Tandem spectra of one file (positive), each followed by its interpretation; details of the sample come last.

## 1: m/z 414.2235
116.0708 / 72% C5H10NO2+
120.0810 / 9%
129.1023 / 7% C6H13N2O+
132.1021 / 7% C6H14NO2+
140.0709 / 22% C7H10NO2+
142.0866 / 16% C7H12NO2+
157.1339 / 10% C8H17N2O+
168.0660 / 6% C8H10NO3+
184.0609 / 7% C8H10NO4+
184.0969 / 6% C9H14NO3+
185.1288 / 11% C9H17N2O2+
186.0763 / 29% C8H12NO4+
187.1081 / 13% C8H15N2O3+
212.0921 / 35% C10H14NO4+
221.1289 / 23% C12H17N2O2+ (C7H15NO5 lost)
225.1603 / 8% C12H21N2O2+ (C7H11NO5 lost)
228.1239 / 7% C11H18NO4+ (C8H14N2O3 lost)
229.1552 / 51% C11H21N2O3+ (C8H11NO4 lost)
231.1706 / 10% C11H23N2O3+ (C8H9NO4 lost)
238.1075 / 7% C12H16NO4+ (C7H16N2O3 lost)
251.0002 / 9%
252.1234 / 12% C13H18NO4+ (C6H14N2O3 lost)
253.1547 / 8% C13H21N2O3+ (C6H11NO4 lost)
254.1029 / 28% C12H16NO5+ (C7H16N2O2 lost)
255.1345 / 13% C12H19N2O4+ (C7H13NO3 lost)
260.0375 / 7%
263.0004 / 9%
270.1339 / 13% C13H20NO5+ (C6H12N2O2 lost)
282.0976 / 16% C13H16NO6+ (C6H16N2O lost)
283.1292 / 13% C13H19N2O5+ (C6H13NO2 lost)
284.1137 / 8% C13H18NO6+ (C6H14N2O lost)
298.1289 / 9% C14H20NO6+ (C5H12N2O lost)
299.1609 / 11% C14H23N2O5+ (C5H9NO2 lost)
325.1764 / 100% C16H25N2O5+ (C3H7NO2 lost)
326.1803 / 10%
367.1869 / 13% C18H27N2O6+ (CH5NO lost)
Annotation?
Likely formula C19H31N3O7 ([M+H]+, ion C19H32N3O7+). tR 3.1 min.

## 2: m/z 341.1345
100.0756 / 6% C5H10NO+
110.0714 / 18%
116.0707 / 16% C5H10NO2+
120.0809 / 14%
127.0390 / 7% C6H7O3+
129.1025 / 15% C6H13N2O+
130.0500 / 7% C5H8NO3+
130.0867 / 6% C6H12NO2+
138.0916 / 20% C8H12NO+
147.1129 / 9% C6H15N2O2+ (C9H6O5 lost)
156.0770 / 14%
166.0865 / 21% C9H12NO2+ (C6H9NO5 lost)
167.1544 / 12%
175.1194 / 6%
183.1496 / 6%
184.0972 / 100% C9H14NO3+ (C6H7NO4 lost)
194.0815 / 10% C10H12NO3+ (C5H9NO4 lost)
195.1491 / 9% C11H19N2O+ (C4H2O6 lost)
197.1285 / 10% C10H17N2O2+ (C5H4O5 lost)
198.1238 / 6%
209.0921 / 8% C10H13N2O3+ (C5H8O4 lost)
209.1284 / 7% C11H17N2O2+ (C4H4O5 lost)
211.1080 / 8% C10H15N2O3+ (C5H6O4 lost)
211.1442 / 8% C11H19N2O2+ (C4H2O5 lost)
212.0921 / 42% C10H14NO4+ (C5H7NO3 lost)
223.1452 / 7% C12H19N2O2+ (C3H2O5 lost)
226.1557 / 6%
227.1030 / 14% C10H15N2O4+ (C5H6O3 lost)
243.1350 / 10% C11H19N2O4+ (C4H2O3 lost)
250.0712 / 39% C12H12NO5+ (C3H9NO2 lost)
278.0661 / 34% C13H12NO6+ (C2H9NO lost)
294.2182 / 7%
306.0608 / 11%
323.1242 / 28% C15H19N2O6+ (H2O lost)
324.0729 / 9%
341.1348 / 49% C15H21N2O7+ precursor
Identity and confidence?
Ion formula C15H21N2O7+; adduct and structure open. tR 1.3 min.

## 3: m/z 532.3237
115.0392 / 3%
116.0709 / 10% C5H10NO2+
120.0810 / 8%
182.1180 / 17% C10H16NO2+
185.1652 / 4%
189.0760 / 88% C8H13O5+
190.0792 / 5%
200.1282 / 4%
212.0920 / 7% C10H14NO4+
213.1237 / 8% C10H17N2O3+
214.1077 / 5% C10H16NO4+
228.1237 / 12% C11H18NO4+
229.1548 / 11% C11H21N2O3+
231.1708 / 100% C11H23N2O3+
232.1747 / 8%
242.1387 / 7% C12H20NO4+
245.1869 / 13% C12H25N2O3+
254.1395 / 5% C13H20NO4+
256.1548 / 83% C13H22NO4+
257.1584 / 8%
268.1182 / 4%
270.0974 / 6% C12H16NO6+
274.1653 / 30% C13H24NO5+
284.1136 / 4%
284.1498 / 9% C14H22NO5+
286.1287 / 5% C13H20NO6+
287.1328 / 5%
288.1458 / 11%
295.2020 / 9% C16H27N2O3+
300.1451 / 3%
302.1604 / 85% C14H24NO6+
303.1639 / 7%
382.2046 / 5%
383.1815 / 4%
397.2339 / 7% C20H33N2O6+ (C5H13NO3 lost)
415.2456 / 4% C20H35N2O7+ (C5H11NO2 lost)
What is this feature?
Likely formula C25H45N3O9 ([M+H]+, ion C25H46N3O9+). Likely class: Carboxylic acids and derivatives. tR 3.9 min.

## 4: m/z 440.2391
116.0708 / 6% C5H10NO2+
128.1071 / 4%
183.1495 / 8% C10H19N2O+
184.0971 / 11% C9H14NO3+
211.1445 / 9% C11H19N2O2+
212.0921 / 100% C10H14NO4+
213.0955 / 8%
213.1235 / 3%
229.1551 / 7% C11H21N2O3+
238.1078 / 4% C12H16NO4+
281.1137 / 9% C13H17N2O5+ (C8H17NO2 lost)
321.1816 / 2%
325.1764 / 28% C16H25N2O5+ (C5H9NO2 lost)
326.1797 / 3%
326.2081 / 7% C16H28N3O4+ (C5H6O3 lost)
327.2114 / 2%
328.1373 / 3%
342.1528 / 3%
357.1815 / 4% C20H25N2O4+ (CH9NO3 lost)
397.1976 / 4% C19H29N2O7+ (C2H5N lost)
422.2294 / 2%
What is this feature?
Likely formula C21H33N3O7 ([M+H]+, ion C21H34N3O7+). tR 3.3 min.

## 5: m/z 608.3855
102.0552 / 4%
110.0715 / 9%
116.0709 / 9%
120.0810 / 11%
129.1023 / 6%
130.0502 / 3%
130.0865 / 2%
131.0706 / 9% C6H11O3+
133.0862 / 100% C6H13O3+
134.0892 / 2%
147.1128 / 3%
148.0605 / 3%
159.0919 / 3%
166.0865 / 4%
169.1338 / 3%
173.0926 / 2%
175.0967 / 3%
177.1125 / 17% C8H17O4+
197.1287 / 5%
213.1238 / 28%
214.1269 / 4%
215.1396 / 4%
217.1342 / 3%
221.1387 / 3%
229.1553 / 2%
249.1234 / 2%
263.1405 / 2%
283.1292 / 3%
293.1472 / 2%
296.1971 / 13%
367.2712 / 3%
387.1573 / 2%
477.2094 / 2%
547.2759 / 2%
What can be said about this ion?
HO-PEG13-OH, OCCOCCOCCOCCOCCOCCOCCOCCOCCOCCOCCOCCOCCO; C26H54O14, [M+NH4]+. No standard was run. Likely class: Organooxygen compounds. tR 3.0 min.
Ranked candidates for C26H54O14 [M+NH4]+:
  HO-PEG13-OH, OCCOCCOCCOCCOCCOCCOCCOCCOCCOCCOCCOCCOCCO 92%
  not listed 8%

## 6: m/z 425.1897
110.0715 / 1%
116.0708 / 7% C5H10NO2+
120.0810 / 6%
129.1025 / 2% C6H13N2O+
136.0760 / 4% C8H10NO+
166.0865 / 1%
169.1340 / 2% C9H17N2O+
183.0769 / 1%
183.1496 / 2% C10H19N2O+
189.0762 / 2% C8H13O5+
195.0764 / 1%
197.1287 / 1%
199.1808 / 2% C11H23N2O+
211.1079 / 1%
211.1444 / 3% C11H19N2O2+
213.1237 / 6% C10H17N2O3+
214.1273 / 3%
215.1391 / 1% C10H19N2O3+
229.1548 / 2% C11H21N2O3+ (C7H9NaO5 lost)
241.0823 / 2% C10H13N2O5+ (C8H17NaO3 lost)
242.0664 / 1%
258.0980 / 1%
265.1186 / 1%
268.0143 / 1%
276.1079 / 1%
283.1447 / 6% C17H19N2O2+ (CH11NaO6 lost)
297.1451 / 1%
309.1454 / 2% C15H21N2O5+ (C3H9NaO3 lost)
311.1600 / 1%
312.1928 / 1%
315.1560 / 1%
326.1216 / 35% C13H21NNaO7+ (C5H9NO lost)
326.2083 / 1%
327.1252 / 3%
408.2146 / 1%
425.1902 / 100% C18H30N2NaO8+ precursor
What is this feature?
Likely formula C18H30N2O8 ([M+Na]+, ion C18H30N2NaO8+). Likely class: Carboxylic acids and derivatives. Another ion of the same compound would help confirm this. tR 2.4 min.

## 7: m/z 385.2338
132.1021 / 22% C6H14NO2+
154.0503 / 3%
158.0451 / 4% C6H8NO4+
164.1073 / 9% C10H14NO+
166.1230 / 2%
180.1022 / 7% C10H14NO2+
180.1386 / 10% C11H18NO+
182.1178 / 17% C10H16NO2+
208.0971 / 10% C11H14NO3+ (C8H19NO3 lost)
208.1335 / 10% C12H18NO2+ (C7H15NO4 lost)
210.1129 / 6% C11H16NO3+ (C8H17NO3 lost)
226.1078 / 77% C11H16NO4+ (C8H17NO2 lost)
226.1441 / 26% C12H20NO3+ (C7H13NO3 lost)
227.1113 / 8%
227.1477 / 2%
229.1550 / 4% C11H21N2O3+ (C8H12O3 lost)
249.1965 / 4% C15H25N2O+ (C4H8O5 lost)
254.1391 / 57% C13H20NO4+ (C6H13NO2 lost)
255.1425 / 5%
295.2018 / 3%
321.1819 / 2%
339.1921 / 14% C17H27N2O5+ (C2H6O lost)
340.1958 / 2%
367.2234 / 100% C19H31N2O5+ (H2O lost)
368.2267 / 16%
Annotation?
Likely formula C19H32N2O6 ([M+H]+, ion C19H33N2O6+). Likely class: Carboxylic acids and derivatives. tR 4.5 min.

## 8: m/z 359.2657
116.0708 / 13% C5H10NO2+
127.0392 / 3%
129.1024 / 100% C6H13N2O+
130.0501 / 6% C5H8NO3+
130.0866 / 3%
130.1059 / 3%
132.1021 / 3%
140.0708 / 5% C7H10NO2+
145.0498 / 5% C6H9O4+
147.0766 / 8% C5H11N2O3+
147.1131 / 6% C6H15N2O2+
154.0866 / 4%
183.1495 / 8% C10H19N2O+ (C7H16N2O3 lost)
184.0972 / 9% C9H14NO3+ (C8H21N3O lost)
185.0925 / 2%
185.1651 / 5% C10H21N2O+ (C7H14N2O3 lost)
186.1128 / 4%
199.1082 / 6% C9H15N2O3+ (C8H20N2O lost)
199.1808 / 11% C11H23N2O+ (C6H12N2O3 lost)
211.1444 / 3%
212.0921 / 8%
215.1395 / 7% C10H19N2O3+ (C7H16N2O lost)
225.1240 / 4%
227.1031 / 9%
228.1712 / 17% C11H22N3O2+ (C6H13NO2 lost)
243.1345 / 6% C11H19N2O4+ (C6H16N2 lost)
244.1382 / 3%
245.1140 / 4%
246.1817 / 10% C11H24N3O3+ (C6H11NO lost)
247.1294 / 3%
260.1975 / 15% C12H26N3O3+ (C5H9NO lost)
295.0936 / 3%
295.1292 / 4%
313.1400 / 3%
341.1348 / 4%
359.2661 / 9% C17H35N4O4+ precursor
Annotation?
Likely formula C17H34N4O4 ([M+H]+, ion C17H35N4O4+). Likely class: Polypeptides. tR 1.1 min.

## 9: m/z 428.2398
116.0708 / 4% C5H10NO2+
120.0810 / 2%
184.0971 / 15% C9H14NO3+
212.0921 / 100% C10H14NO4+
213.0955 / 8%
214.1077 / 6% C10H16NO4+
215.1396 / 5% C10H19N2O3+
311.1606 / 11% C15H23N2O5+ (C5H11NO2 lost)
410.2286 / 3%
411.1195 / 2%
What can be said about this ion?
Likely formula C20H33N3O7 ([M+H]+, ion C20H34N3O7+). tR 3.1 min.

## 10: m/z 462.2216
116.0707 / 2%
120.0810 / 4%
132.1022 / 2%
138.0527 / 7% C5H9NNaO2+
154.0503 / 2%
249.1240 / 6% C13H17N2O3+
251.1372 / 13% C11H20N2NaO3+
284.1133 / 5% C13H18NO6+ (C8H15N2NaO lost)
295.1297 / 4%
315.0830 / 2%
348.1902 / 100% C16H27N3NaO4+ (C5H6O3 lost)
349.1376 / 4%
349.1931 / 12%
349.2205 / 4%
365.1692 / 4% C16H26N2NaO6+ (C5H7NO lost)
462.2221 / 44% C21H33N3NaO7+ precursor
Which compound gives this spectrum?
Likely formula C21H33N3O7 ([M+Na]+, ion C21H33N3NaO7+). Another ion of the same compound would help confirm this. tR 3.4 min.

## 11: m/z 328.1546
116.0709 / 2%
182.1179 / 2%
186.0917 / 15% C12H12NO+ (C7H10O3 lost)
214.0866 / 61% C13H12NO2+ (C6H10O2 lost)
215.0902 / 4%
310.0714 / 1%
328.1549 / 100% C19H22NO4+ precursor
Best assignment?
Likely formula C19H21NO4 ([M+H]+, ion C19H22NO4+). tR 3.6 min.

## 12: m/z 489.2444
116.0707 / 9% C5H10NO2+
129.1024 / 8% C6H13N2O+
132.1021 / 6% C6H14NO2+
169.0498 / 13% C8H9O4+
184.0971 / 8% C9H14NO3+
187.0604 / 10% C8H11O5+
189.0760 / 8% C8H13O5+
212.0921 / 39% C10H14NO4+
228.1234 / 7% C11H18NO4+
229.1550 / 26% C11H21N2O3+
238.1077 / 55% C12H16NO4+
240.0871 / 7% C11H14NO5+
243.0867 / 100% C11H15O6+
245.1134 / 6% C10H17N2O5+
258.0976 / 10% C11H16NO6+
259.0816 / 40% C11H15O7+
261.0974 / 27% C11H17O7+
261.1448 / 5% C11H21N2O5+
266.1027 / 37% C13H16NO5+
268.1548 / 8% C14H22NO4+
273.1239 / 6%
282.1701 / 6% C15H24NO4+
284.1136 / 13% C13H18NO6+
295.1290 / 7% C14H19N2O5+ (C8H18O5 lost)
312.1444 / 37% C15H22NO6+ (C7H15NO4 lost)
326.1613 / 6% C16H24NO6+ (C6H13NO4 lost)
340.1394 / 60% C16H22NO7+ (C6H15NO3 lost)
341.1167 / 10%
341.1378 / 11% C20H21O5+ (C2H16N2O5 lost)
351.1915 / 9% C18H27N2O5+ (C4H10O5 lost)
358.1502 / 26% C16H24NO8+ (C6H13NO2 lost)
359.1276 / 9%
397.1977 / 13% C19H29N2O7+ (C3H8O3 lost)
453.2240 / 11% C22H33N2O8+ (2 H2O lost)
471.2336 / 15% C22H35N2O9+ (H2O lost)
472.2104 / 6%
What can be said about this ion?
Likely formula C22H36N2O10 ([M+H]+, ion C22H37N2O10+). Likely class: Carboxylic acids and derivatives. tR 3.2 min.

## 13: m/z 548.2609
110.0714 / 3%
116.0708 / 14% C5H10NO2+
120.0809 / 7%
129.1024 / 3%
132.1020 / 3%
166.0866 / 4%
171.0654 / 5% C8H11O4+
182.1181 / 6% C10H16NO2+
189.0760 / 50% C8H13O5+
212.0921 / 26% C10H14NO4+
213.1236 / 11% C10H17N2O3+
228.1234 / 5% C11H18NO4+
229.1548 / 6% C11H21N2O3+
240.1237 / 11% C12H18NO4+
247.1292 / 3%
256.1548 / 7% C13H22NO4+
258.1347 / 9% C12H20NO5+
263.1396 / 3%
268.1185 / 27% C13H18NO5+
286.1290 / 100% C13H20NO6+
287.1328 / 9%
297.1449 / 5% C14H21N2O5+
313.1550 / 12% C18H21N2O3+
341.1496 / 3%
343.1328 / 4%
359.1609 / 10% C19H23N2O5+ (C8H15NO4 lost)
387.1924 / 16% C21H27N2O5+ (C6H11NO4 lost)
388.1952 / 4%
399.1587 / 9% C26H23O4+ (CH15N3O5 lost)
415.1872 / 52% C22H27N2O6+ (C5H11NO3 lost)
416.1904 / 8%
433.1975 / 4% C22H29N2O7+ (C5H9NO2 lost)
435.2581 / 4%
456.2138 / 27% C24H30N3O6+ (C3H8O3 lost)
457.2169 / 5%
530.2506 / 9% C27H36N3O8+ (H2O lost)
Best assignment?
Likely formula C27H37N3O9 ([M+H]+, ion C27H38N3O9+). tR 3.6 min.

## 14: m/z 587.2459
110.0714 / 2%
112.0759 / 64% C6H10NO+
113.0791 / 2%
116.0708 / 3%
120.0810 / 2%
127.0391 / 3%
129.1026 / 4%
166.0867 / 3%
178.0865 / 3%
196.0971 / 8% C10H14NO3+
211.1441 / 3%
212.0923 / 4%
224.0922 / 8% C11H14NO4+
231.0981 / 3%
244.0973 / 6% C14H14NO3+
259.1447 / 5% C15H19N2O2+
263.1395 / 57% C14H19N2O3+
264.1431 / 5%
275.1394 / 3%
286.1397 / 3%
287.1396 / 6% C16H19N2O3+
305.1500 / 100% C16H21N2O4+
306.1536 / 12%
341.1506 / 12%
371.1611 / 11%
373.1757 / 3%
376.1606 / 3%
389.1714 / 62% C20H25N2O6+ (C6H14O7 lost)
390.1746 / 10%
407.1819 / 4% C20H27N2O7+ (C6H12O6 lost)
425.1920 / 3%
551.2243 / 60% C26H35N2O11+ (2 H2O lost)
552.2277 / 12%
569.2349 / 3%
What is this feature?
Likely formula C26H38N2O13 ([M+H]+, ion C26H39N2O13+). tR 2.7 min.

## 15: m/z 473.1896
116.0709 / 2% C5H10NO2+
120.0809 / 2%
129.1024 / 1%
132.1023 / 1%
159.0920 / 1%
182.1177 / 1%
184.0970 / 2% C9H14NO3+
186.1128 / 1%
200.1284 / 1%
201.1237 / 1%
202.0716 / 1% C8H12NO5+
211.1444 / 1%
212.0921 / 5% C10H14NO4+
213.0955 / 1%
213.1236 / 2% C10H17N2O3+
214.1077 / 1% C10H16NO4+
217.1344 / 1%
228.1234 / 2% C11H18NO4+
229.0689 / 1%
229.0823 / 1%
229.1186 / 2% C10H17N2O4+
243.1347 / 2% C11H19N2O4+
245.1295 / 1%
245.1863 / 1%
263.1401 / 1%
284.1134 / 1%
285.1205 / 1%
285.1450 / 1%
297.1452 / 1%
299.1965 / 2% C15H27N2O4+ (C7H3NaO4 lost)
308.1117 / 1% C13H19NNaO6+ (C9H11NO2 lost)
326.1216 / 32% C13H21NNaO7+ (C9H9NO lost)
327.1252 / 2%
359.1586 / 1%
456.2119 / 1%
473.1903 / 100% C22H30N2NaO8+ precursor
Which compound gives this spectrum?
Likely formula C22H30N2O8 ([M+Na]+, ion C22H30N2NaO8+). Likely class: Carboxylic acids and derivatives. Another ion of the same compound would help confirm this. tR 3.5 min.

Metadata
Species: Streptomyces mirabilis
Acquired on: Q Exactive
Strain: Streptomyces mirabilis
Method: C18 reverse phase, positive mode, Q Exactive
Extract: methanol-water (1:1)
Medium: R2A
Material: culture supernatant
Study: Populus trees 153 microbial isolates
